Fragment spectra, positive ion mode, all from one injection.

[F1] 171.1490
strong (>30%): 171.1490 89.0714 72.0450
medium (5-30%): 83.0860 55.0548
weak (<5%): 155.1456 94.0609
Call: Ion C9H19N2O+, likely [M+H]+ of C9H18N2O; structure open. Confidence 0.90. RT = 6.8 min.
Possible structures for C9H18N2O [M+H]+ (probability): 3-Cyclohexyl-1,1-dimethylurea, CN(C)C(=O)NC1CCCCC1 (28%) | something else (72%)
Fragment ions: 171.1490: C9H19N2O+ (precursor) | 89.0714: C3H9N2O+ loss of C6H10 | 83.0860: C6H11+ loss of C3H8N2O | 72.0450: C3H6NO+ loss of C6H13N | 55.0548: C4H7+ loss of C5H12N2O

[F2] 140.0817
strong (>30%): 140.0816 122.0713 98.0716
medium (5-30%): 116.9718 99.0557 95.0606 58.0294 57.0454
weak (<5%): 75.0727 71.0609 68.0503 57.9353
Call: Ion formula C6H10N3O+; adduct and structure open. Confidence 0.99. RT = 6.8 min.
Fragment ions: 140.0816: C6H10N3O+ (precursor) | 122.0713: C6H8N3+ loss of H2O | 99.0557: C4H7N2O+ loss of C2H3N | 98.0716: C4H8N3+ loss of C2H2O | 95.0606: C5H7N2+ loss of CH3NO | 71.0609: C3H7N2+ loss of C3H3NO | 58.0294: C2H4NO+ loss of C4H6N2 | 57.0454: C2H5N2+ loss of C4H5NO

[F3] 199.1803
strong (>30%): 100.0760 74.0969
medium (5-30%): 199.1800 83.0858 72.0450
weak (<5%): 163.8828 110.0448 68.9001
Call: Ion C11H23N2O+, likely [M+H]+ of C11H22N2O; structure open. Class: Organic carbonic acids and derivatives. Confidence 0.96. RT = 6.9 min.
Possible structures for C11H22N2O [M+H]+ (probability): 3-cyclohexyl-1,1-diethylurea, CCN(CC)C(=O)NC1CCCCC1 (20%) | something else (80%)
Fragment ions: 199.1800: C11H23N2O+ (precursor) | 100.0760: C5H10NO+ loss of C6H13N | 83.0858: C6H11+ loss of C5H12N2O | 74.0969: C4H12N+ loss of C7H11NO | 72.0450: C3H6NO+ loss of C8H17N

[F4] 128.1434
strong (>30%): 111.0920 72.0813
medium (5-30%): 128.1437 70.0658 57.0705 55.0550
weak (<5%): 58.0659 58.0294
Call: Ion C8H18N+, likely [M+H]+ of C8H17N; structure open. Class: Organonitrogen compounds. Confidence 0.93. RT = 6.9 min.
Fragment ions: 128.1437: C8H18N+ (precursor) | 72.0813: C4H10N+ loss of C4H8 | 70.0658: C4H8N+ loss of C4H10 | 57.0705: C4H9+ loss of C4H9N | 55.0550: C4H7+ loss of C4H11N

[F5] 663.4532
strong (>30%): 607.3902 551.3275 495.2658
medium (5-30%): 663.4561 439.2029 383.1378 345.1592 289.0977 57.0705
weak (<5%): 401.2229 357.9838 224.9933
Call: Putatively Tris(2,4-di-tert-butylphenyl)phosphate (C42H63O4P, [M+H]+): CC(C)(C)c1ccc(OP(=O)(Oc2ccc(C(C)(C)C)cc2C(C)(C)C)Oc2ccc(C(C)(C)C)cc2C(C)(C)C)c(C(C)(C)C)c1. Belongs to Organic acids and derivatives > Organic phosphoric acids and derivatives. RT = 6.9 min.
Fragment ions: 663.4561: C42H64O4P+ (precursor) | 607.3902: C38H56O4P+ loss of C4H8 | 551.3275: C34H48O4P+ loss of C8H16 | 495.2658: C30H40O4P+ loss of C12H24 | 439.2029: C26H32O4P+

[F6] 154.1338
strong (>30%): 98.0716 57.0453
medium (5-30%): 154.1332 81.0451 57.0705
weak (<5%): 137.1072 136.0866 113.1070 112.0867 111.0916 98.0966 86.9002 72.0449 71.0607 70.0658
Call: Ion C8H16N3+, likely [M+H]+ of C8H15N3; structure open. Confidence 0.95. RT = 6.9 min.
Fragment ions: 154.1332: C8H16N3+ (precursor) | 112.0867: C5H10N3+ loss of C3H6 | 98.0716: C4H8N3+ loss of C4H8 | 81.0451: C4H5N2+ loss of C4H11N | 57.0705: C4H9+ loss of C4H7N3 | 57.0453: C2H5N2+ loss of C6H11N

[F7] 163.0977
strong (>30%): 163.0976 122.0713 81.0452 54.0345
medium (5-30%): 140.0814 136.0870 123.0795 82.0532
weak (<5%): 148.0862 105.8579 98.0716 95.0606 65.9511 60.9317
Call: Ion formula C8H11N4+; adduct and structure open. Confidence 1.00. RT = 6.9 min.
Fragment ions: 163.0976: C8H11N4+ (precursor) | 136.0870: C7H10N3+ loss of HCN | 122.0713: C6H8N3+ loss of C2H3N | 81.0452: C4H5N2+ loss of C4H6N2 | 54.0345: C3H4N+ loss of C5H7N3

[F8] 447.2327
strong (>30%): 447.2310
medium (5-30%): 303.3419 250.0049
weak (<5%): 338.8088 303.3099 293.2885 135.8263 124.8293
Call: No confident match or formula. RT = 6.9 min

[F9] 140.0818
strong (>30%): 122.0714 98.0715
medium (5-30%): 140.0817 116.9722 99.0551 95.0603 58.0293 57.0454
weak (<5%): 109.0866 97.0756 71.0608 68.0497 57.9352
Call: Ion C6H10N3O+, likely [M+H]+ of C6H9N3O; structure open. Confidence 0.83. RT = 6.9 min.
Fragment ions: 140.0817: C6H10N3O+ (precursor) | 122.0714: C6H8N3+ loss of H2O | 99.0551: C4H7N2O+ loss of C2H3N | 98.0715: C4H8N3+ loss of C2H2O | 95.0603: C5H7N2+ loss of CH3NO | 71.0608: C3H7N2+ loss of C3H3NO | 58.0293: C2H4NO+ loss of C4H6N2 | 57.0454: C2H5N2+ loss of C4H5NO

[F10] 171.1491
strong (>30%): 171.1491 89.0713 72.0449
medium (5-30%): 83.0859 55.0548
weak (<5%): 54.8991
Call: Ion C9H19N2O+, likely [M+H]+ of C9H18N2O; structure open. Confidence 0.91. RT = 6.9 min.
Possible structures for C9H18N2O [M+H]+ (probability): 3-Cyclohexyl-1,1-dimethylurea, CN(C)C(=O)NC1CCCCC1 (28%) | something else (72%)
Fragment ions: 171.1491: C9H19N2O+ (precursor) | 89.0713: C3H9N2O+ loss of C6H10 | 83.0859: C6H11+ loss of C3H8N2O | 72.0449: C3H6NO+ loss of C6H13N | 55.0548: C4H7+ loss of C5H12N2O

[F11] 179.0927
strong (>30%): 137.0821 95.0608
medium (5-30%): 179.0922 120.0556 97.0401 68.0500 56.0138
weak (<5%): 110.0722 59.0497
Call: Ion C8H11N4O+, likely [M+H]+ of C8H10N4O; structure open. Confidence 0.90. RT = 6.9 min.
Fragment ions: 179.0922: C8H11N4O+ (precursor) | 137.0821: C6H9N4+ loss of C2H2O | 120.0556: C6H6N3+ loss of C2H5NO | 97.0401: C4H5N2O+ loss of C4H6N2 | 95.0608: C5H7N2+ loss of C3H4N2O | 68.0500: C4H6N+ loss of C4H5N3O | 59.0497: C3H7O+ loss of C5H4N4 | 56.0138: C2H2NO+ loss of C6H9N3

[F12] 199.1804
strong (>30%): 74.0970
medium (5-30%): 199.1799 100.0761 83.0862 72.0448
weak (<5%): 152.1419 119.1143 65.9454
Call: Ion C11H23N2O+, likely [M+H]+ of C11H22N2O; structure open. Class: Organic carbonic acids and derivatives. Confidence 0.96. RT = 6.9 min.
Possible structures for C11H22N2O [M+H]+ (probability): 3-cyclohexyl-1,1-diethylurea, CCN(CC)C(=O)NC1CCCCC1 (20%) | something else (80%)
Fragment ions: 199.1799: C11H23N2O+ (precursor) | 100.0761: C5H10NO+ loss of C6H13N | 83.0862: C6H11+ loss of C5H12N2O | 74.0970: C4H12N+ loss of C7H11NO | 72.0448: C3H6NO+ loss of C8H17N

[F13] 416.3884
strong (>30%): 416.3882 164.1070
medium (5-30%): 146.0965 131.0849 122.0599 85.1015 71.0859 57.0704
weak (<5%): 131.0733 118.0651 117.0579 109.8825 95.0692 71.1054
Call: Ion C28H50NO+, likely [M+H]+ of C28H49NO; structure open. Confidence 0.93. RT = 7.0 min.
Fragment ions: 416.3882: C28H50NO+ (precursor) | 164.1070: C10H14NO+ | 146.0965: C10H12N+ | 131.0849: C10H11+ | 122.0599: C7H8NO+ | 118.0651: C8H8N+ | 85.1015: C6H13+ | 71.0859: C5H11+ | 57.0704: C4H9+

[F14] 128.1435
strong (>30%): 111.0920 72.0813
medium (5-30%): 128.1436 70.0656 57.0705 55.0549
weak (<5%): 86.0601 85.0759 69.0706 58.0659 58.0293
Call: Ion C8H18N+, likely [M+H]+ of C8H17N; structure open. Confidence 0.93. RT = 7.0 min.
Fragment ions: 128.1436: C8H18N+ (precursor) | 72.0813: C4H10N+ loss of C4H8 | 70.0656: C4H8N+ loss of C4H10 | 58.0659: C3H8N+ loss of C5H10 | 57.0705: C4H9+ loss of C4H9N | 55.0549: C4H7+ loss of C4H11N

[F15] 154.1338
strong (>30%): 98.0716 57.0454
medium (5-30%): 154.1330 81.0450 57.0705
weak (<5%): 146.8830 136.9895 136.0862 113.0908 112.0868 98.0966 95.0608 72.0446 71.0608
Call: Ion C8H16N3+, likely [M+H]+ of C8H15N3; structure open. Confidence 0.95. RT = 7.0 min.
Fragment ions: 154.1330: C8H16N3+ (precursor) | 98.0716: C4H8N3+ loss of C4H8 | 81.0450: C4H5N2+ loss of C4H11N | 57.0705: C4H9+ loss of C4H7N3 | 57.0454: C2H5N2+ loss of C6H11N

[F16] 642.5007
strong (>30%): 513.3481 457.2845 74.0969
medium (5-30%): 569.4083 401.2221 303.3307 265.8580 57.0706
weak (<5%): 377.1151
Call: Unassigned. RT = 7.0 min

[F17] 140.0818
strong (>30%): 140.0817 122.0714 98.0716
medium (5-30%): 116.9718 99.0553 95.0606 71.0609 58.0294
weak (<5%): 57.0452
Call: Ion C6H10N3O+, likely [M+H]+ of C6H9N3O; structure open. Class: Organonitrogen compounds. Confidence 0.99. RT = 7.0 min.
Possible structures for C6H9N3O [M+H]+ (probability): N-(1-methylpyrazol-4-yl)acetamide, CC(=O)Nc1cnn(C)c1 (7%) | N-(2-methyl-1H-imidazol-5-yl)acetamide, CC(=O)Nc1cnc(C)[nH]1 (6%) | something else (87%)
Fragment ions: 140.0817: C6H10N3O+ (precursor) | 122.0714: C6H8N3+ loss of H2O | 99.0553: C4H7N2O+ loss of C2H3N | 98.0716: C4H8N3+ loss of C2H2O | 95.0606: C5H7N2+ loss of CH3NO | 71.0609: C3H7N2+ loss of C3H3NO | 58.0294: C2H4NO+ loss of C4H6N2 | 57.0452: C2H5N2+ loss of C4H5NO

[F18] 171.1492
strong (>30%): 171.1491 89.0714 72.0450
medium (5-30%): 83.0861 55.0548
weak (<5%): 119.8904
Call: Ion C9H19N2O+, likely [M+H]+ of C9H18N2O; structure open. Confidence 0.91. RT = 7.0 min.
Possible structures for C9H18N2O [M+H]+ (probability): 3-Cyclohexyl-1,1-dimethylurea, CN(C)C(=O)NC1CCCCC1 (28%) | something else (72%)
Fragment ions: 171.1491: C9H19N2O+ (precursor) | 89.0714: C3H9N2O+ loss of C6H10 | 83.0861: C6H11+ loss of C3H8N2O | 72.0450: C3H6NO+ loss of C6H13N | 55.0548: C4H7+ loss of C5H12N2O

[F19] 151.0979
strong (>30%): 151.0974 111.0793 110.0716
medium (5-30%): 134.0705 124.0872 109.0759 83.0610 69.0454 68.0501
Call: Ion formula C7H11N4+; adduct and structure open. Confidence 1.00. RT = 7.0 min.
Fragment ions: 151.0974: C7H11N4+ (precursor) | 134.0705: C7H8N3+ loss of NH3 | 124.0872: C6H10N3+ loss of HCN | 110.0716: C5H8N3+ loss of C2H3N | 109.0759: C6H9N2+ loss of CH2N2 | 83.0610: C4H7N2+ loss of C3H4N2 | 69.0454: C3H5N2+ loss of C4H6N2 | 68.0501: C4H6N+ loss of C3H5N3

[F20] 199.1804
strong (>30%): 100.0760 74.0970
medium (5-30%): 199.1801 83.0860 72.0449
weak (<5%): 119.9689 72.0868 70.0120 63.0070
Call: Ion C11H23N2O+, likely [M+H]+ of C11H22N2O; structure open. Class: Organic carbonic acids and derivatives. Confidence 0.96. RT = 7.0 min.
Possible structures for C11H22N2O [M+H]+ (probability): 3-cyclohexyl-1,1-diethylurea, CCN(CC)C(=O)NC1CCCCC1 (20%) | something else (80%)
Fragment ions: 199.1801: C11H23N2O+ (precursor) | 100.0760: C5H10NO+ loss of C6H13N | 83.0860: C6H11+ loss of C5H12N2O | 74.0970: C4H12N+ loss of C7H11NO | 72.0449: C3H6NO+ loss of C8H17N

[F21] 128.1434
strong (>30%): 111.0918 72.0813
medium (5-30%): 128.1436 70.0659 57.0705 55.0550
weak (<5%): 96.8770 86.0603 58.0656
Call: Ion C8H18N+, likely [M+H]+ of C8H17N; structure open. Class: Organonitrogen compounds. Confidence 0.93. RT = 7.0 min.
Fragment ions: 128.1436: C8H18N+ (precursor) | 72.0813: C4H10N+ loss of C4H8 | 70.0659: C4H8N+ loss of C4H10 | 57.0705: C4H9+ loss of C4H9N | 55.0550: C4H7+ loss of C4H11N

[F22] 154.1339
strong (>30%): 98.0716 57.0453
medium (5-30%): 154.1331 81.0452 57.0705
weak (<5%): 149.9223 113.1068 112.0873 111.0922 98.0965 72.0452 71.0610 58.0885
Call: Ion C8H16N3+, likely [M+H]+ of C8H15N3; structure open. Confidence 0.95. RT = 7.1 min.
Fragment ions: 154.1331: C8H16N3+ (precursor) | 98.0716: C4H8N3+ loss of C4H8 | 81.0452: C4H5N2+ loss of C4H11N | 57.0705: C4H9+ loss of C4H7N3 | 57.0453: C2H5N2+ loss of C6H11N

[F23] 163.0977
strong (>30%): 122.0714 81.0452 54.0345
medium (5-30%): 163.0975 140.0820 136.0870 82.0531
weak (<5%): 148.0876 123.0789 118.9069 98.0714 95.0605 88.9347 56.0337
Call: Ion formula C8H11N4+; adduct and structure open. Confidence 1.00. RT = 7.1 min.
Fragment ions: 163.0975: C8H11N4+ (precursor) | 136.0870: C7H10N3+ loss of HCN | 122.0714: C6H8N3+ loss of C2H3N | 81.0452: C4H5N2+ loss of C4H6N2 | 54.0345: C3H4N+ loss of C5H7N3

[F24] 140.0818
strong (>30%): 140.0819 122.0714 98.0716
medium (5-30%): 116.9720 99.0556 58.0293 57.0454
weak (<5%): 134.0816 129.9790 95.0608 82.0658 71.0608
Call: Ion C6H10N3O+, likely [M+H]+ of C6H9N3O; structure open. Class: Organonitrogen compounds. Confidence 0.98. RT = 7.1 min.
Possible structures for C6H9N3O [M+H]+ (probability): N-(1-methylpyrazol-4-yl)acetamide, CC(=O)Nc1cnn(C)c1 (7%) | N-(2-methyl-1H-imidazol-5-yl)acetamide, CC(=O)Nc1cnc(C)[nH]1 (6%) | something else (87%)
Fragment ions: 140.0819: C6H10N3O+ (precursor) | 122.0714: C6H8N3+ loss of H2O | 99.0556: C4H7N2O+ loss of C2H3N | 98.0716: C4H8N3+ loss of C2H2O | 71.0608: C3H7N2+ loss of C3H3NO | 58.0293: C2H4NO+ loss of C4H6N2 | 57.0454: C2H5N2+ loss of C4H5NO

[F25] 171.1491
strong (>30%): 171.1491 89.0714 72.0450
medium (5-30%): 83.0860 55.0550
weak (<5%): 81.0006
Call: Ion C9H19N2O+, likely [M+H]+ of C9H18N2O; structure open. Confidence 0.91. RT = 7.1 min.
Possible structures for C9H18N2O [M+H]+ (probability): 3-Cyclohexyl-1,1-dimethylurea, CN(C)C(=O)NC1CCCCC1 (28%) | something else (72%)
Fragment ions: 171.1491: C9H19N2O+ (precursor) | 89.0714: C3H9N2O+ loss of C6H10 | 83.0860: C6H11+ loss of C3H8N2O | 72.0450: C3H6NO+ loss of C6H13N | 55.0550: C4H7+ loss of C5H12N2O

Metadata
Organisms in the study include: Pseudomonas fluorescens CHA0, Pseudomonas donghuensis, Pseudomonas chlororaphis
Mass spectrometer: Q Exactive HF
Preparation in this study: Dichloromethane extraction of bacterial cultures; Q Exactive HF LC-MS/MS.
This injection: extract: dichloromethane
Project: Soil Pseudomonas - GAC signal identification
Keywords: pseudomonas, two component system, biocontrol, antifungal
